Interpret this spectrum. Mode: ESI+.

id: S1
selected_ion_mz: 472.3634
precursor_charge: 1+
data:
- [85.1015, 3]
- [87.0442, 3]
- [89.0598, 57]
- [93.0699, 6, "C7H9+"]
- [121.0649, 60, "C8H9O+"]
- [133.0860, 53]
- [147.0805, 11, "C10H11O+"]
- [165.0912, 43, "C10H13O2+"]
- [177.1124, 8]
- [185.9679, 3]
- [191.1432, 12, "C13H19O+"]
- [209.1173, 16, "C12H17O3+"]
- [227.1282, 6, "C12H19O4+"]
- [235.1694, 20, "C15H23O2+"]
- [247.1327, 4]
- [271.1542, 3]
- [279.1960, 5]
- [298.0932, 3]
- [315.1805, 85, "C16H27O6+"]
- [385.2588, 100, "C21H37O6+"]
- [427.2440, 3]
- [455.3377, 4]
Assignment: Ion formula probably C26H50NO6+. It comes off at 10.7 min.

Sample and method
Source given for the study: Ocean Environmental Samples
MS platform: Q Exactive
Sample metadata: method: Q Exactive LC-MS
Dataset: 220420 PlumesBlooms EnvMetabOrbi
